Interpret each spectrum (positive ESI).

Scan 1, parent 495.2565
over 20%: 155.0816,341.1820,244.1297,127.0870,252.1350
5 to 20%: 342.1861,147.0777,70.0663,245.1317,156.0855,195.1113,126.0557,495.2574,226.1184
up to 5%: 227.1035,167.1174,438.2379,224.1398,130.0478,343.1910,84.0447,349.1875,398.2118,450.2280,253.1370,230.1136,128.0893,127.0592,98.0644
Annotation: Ion C22H35N6O7+, likely [M+H]+ of C22H34N6O7; structure open. Retention 0.9 min.
Structure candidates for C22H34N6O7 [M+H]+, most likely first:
  NCC(=O)N1CCCC1C(=O)N1CCCC1C(=O)N1CCCC1C(=O)NC(CCC(N)=O)C(=O)O (in silico): 0.23
  something else: 0.77

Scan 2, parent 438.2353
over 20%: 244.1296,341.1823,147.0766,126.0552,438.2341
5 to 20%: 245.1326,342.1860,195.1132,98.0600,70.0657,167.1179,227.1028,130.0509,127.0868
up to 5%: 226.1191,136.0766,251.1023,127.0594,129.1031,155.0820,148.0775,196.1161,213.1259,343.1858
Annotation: Ion C20H32N5O6+, likely [M+H]+ of C20H31N5O6; structure open. Likely class: Polypeptides. Retention 0.6 min.
Structure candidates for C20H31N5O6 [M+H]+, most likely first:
  NC(=O)CCC(NC(=O)C1CCCN1C(=O)C1CCCN1C(=O)C1CCCN1)C(=O)O (in silico): 0.22
  something else: 0.78

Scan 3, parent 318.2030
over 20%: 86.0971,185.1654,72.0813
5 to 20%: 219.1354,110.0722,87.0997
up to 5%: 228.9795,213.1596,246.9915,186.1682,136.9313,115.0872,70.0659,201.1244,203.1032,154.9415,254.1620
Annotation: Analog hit: Leucylvaline | CC(C)CC(N)C(=O)NC(C(=O)O)C(C)C | [M+H]+ | delta +87.0320 | +C3H5NO2. Formula C14H27N3O5, [M+H]+. Treat the relationship as a lead only. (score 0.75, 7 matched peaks). Retention 0.9 min.

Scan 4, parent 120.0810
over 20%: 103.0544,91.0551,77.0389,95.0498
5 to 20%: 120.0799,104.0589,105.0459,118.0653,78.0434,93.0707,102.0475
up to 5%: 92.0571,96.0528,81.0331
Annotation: The ion is C8H10N+. Retention 0.7 min.

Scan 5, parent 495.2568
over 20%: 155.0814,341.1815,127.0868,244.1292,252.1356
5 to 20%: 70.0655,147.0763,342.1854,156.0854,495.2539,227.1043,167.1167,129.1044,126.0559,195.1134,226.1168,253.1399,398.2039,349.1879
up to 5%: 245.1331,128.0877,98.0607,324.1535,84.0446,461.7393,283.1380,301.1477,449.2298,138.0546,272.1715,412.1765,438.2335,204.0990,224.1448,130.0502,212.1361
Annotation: Ion C22H35N6O7+, likely [M+H]+ of C22H34N6O7; structure open. Likely class: Polypeptides. Retention 0.9 min.
Structure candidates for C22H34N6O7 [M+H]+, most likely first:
  NCC(=O)N1CCCC1C(=O)N1CCCC1C(=O)N1CCCC1C(=O)NC(CCC(N)=O)C(=O)O (in silico): 0.23
  something else: 0.77

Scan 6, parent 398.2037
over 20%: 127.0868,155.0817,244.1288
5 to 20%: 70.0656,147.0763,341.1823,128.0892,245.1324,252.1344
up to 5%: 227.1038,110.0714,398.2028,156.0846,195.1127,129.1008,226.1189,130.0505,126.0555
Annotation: Ion C17H28N5O6+, likely [M+H]+ of C17H27N5O6; structure open. Retention 0.5 min.
Structure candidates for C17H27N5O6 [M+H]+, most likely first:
  NCC(=O)N1CCCC1C(=O)N1CCCC1C(=O)NC(CCC(N)=O)C(=O)O (in silico): 0.22
  something else: 0.78

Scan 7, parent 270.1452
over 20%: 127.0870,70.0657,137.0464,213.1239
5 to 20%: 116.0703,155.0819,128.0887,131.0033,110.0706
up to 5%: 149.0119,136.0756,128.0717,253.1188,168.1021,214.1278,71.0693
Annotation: The ion is C12H20N3O4+. Retention 0.6 min.

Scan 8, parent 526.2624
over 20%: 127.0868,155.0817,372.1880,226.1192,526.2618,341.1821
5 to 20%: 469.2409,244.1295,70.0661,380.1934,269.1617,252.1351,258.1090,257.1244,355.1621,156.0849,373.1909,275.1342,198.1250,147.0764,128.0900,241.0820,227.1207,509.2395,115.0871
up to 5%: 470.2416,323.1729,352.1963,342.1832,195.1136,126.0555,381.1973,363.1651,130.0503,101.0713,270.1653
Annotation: Ion C22H36N7O8+, likely [M+H]+ of C22H35N7O8; structure open. Retention 0.6 min.
Structure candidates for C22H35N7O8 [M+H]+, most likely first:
  NCC(=O)N1CCCC1C(=O)N1CCCC1C(=O)NC(CCC(N)=O)C(=O)NC(CCC(N)=O)C(=O)O (in silico): 0.23
  something else: 0.77

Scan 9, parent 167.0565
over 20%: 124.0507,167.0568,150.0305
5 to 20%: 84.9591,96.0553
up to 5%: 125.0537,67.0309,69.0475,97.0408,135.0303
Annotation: Ion C6H7N4O2+, likely [M+H]+ of C6H6N4O2; structure open. Retention 0.7 min.
Structure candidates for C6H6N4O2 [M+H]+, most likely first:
  7-methylxanthine, Cn1cnc2nc(O)nc(O)c21: 0.12
  Cn1c(O)nc(O)c2ncnc1-2 (in silico): 0.05
  something else: 0.83

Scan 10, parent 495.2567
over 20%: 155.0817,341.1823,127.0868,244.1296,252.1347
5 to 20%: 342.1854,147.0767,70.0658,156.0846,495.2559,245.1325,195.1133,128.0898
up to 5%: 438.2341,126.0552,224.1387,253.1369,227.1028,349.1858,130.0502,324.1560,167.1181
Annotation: Ion C22H35N6O7+, likely [M+H]+ of C22H34N6O7; structure open. Retention 0.6 min.
Structure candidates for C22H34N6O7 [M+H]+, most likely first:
  NCC(=O)N1CCCC1C(=O)N1CCCC1C(=O)N1CCCC1C(=O)NC(CCC(N)=O)C(=O)O (in silico): 0.23
  something else: 0.77

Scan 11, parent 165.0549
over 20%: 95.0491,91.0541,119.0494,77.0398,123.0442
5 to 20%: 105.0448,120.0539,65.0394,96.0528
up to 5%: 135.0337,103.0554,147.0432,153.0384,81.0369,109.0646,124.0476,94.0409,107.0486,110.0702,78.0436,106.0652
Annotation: The ion is C9H9O3+. Possibly formed in the source. Retention 0.4 min.

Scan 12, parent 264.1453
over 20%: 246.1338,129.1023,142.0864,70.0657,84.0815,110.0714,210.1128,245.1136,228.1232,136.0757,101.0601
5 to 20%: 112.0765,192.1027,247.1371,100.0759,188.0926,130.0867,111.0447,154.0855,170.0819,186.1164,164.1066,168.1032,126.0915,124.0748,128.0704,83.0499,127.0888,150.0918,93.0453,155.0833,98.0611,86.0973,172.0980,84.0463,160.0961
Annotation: The ion is C11H22NO6+. This ion alone may not settle the call. Retention 0.4 min.

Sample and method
Organism: Homo sapiens
Mass spectrometer: maXis
Preparation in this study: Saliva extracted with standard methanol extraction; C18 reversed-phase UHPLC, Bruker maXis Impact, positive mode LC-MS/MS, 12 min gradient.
Material: saliva
Extract: methanol
Time: time point 9
Title: SEED - Saliva Metabolomics
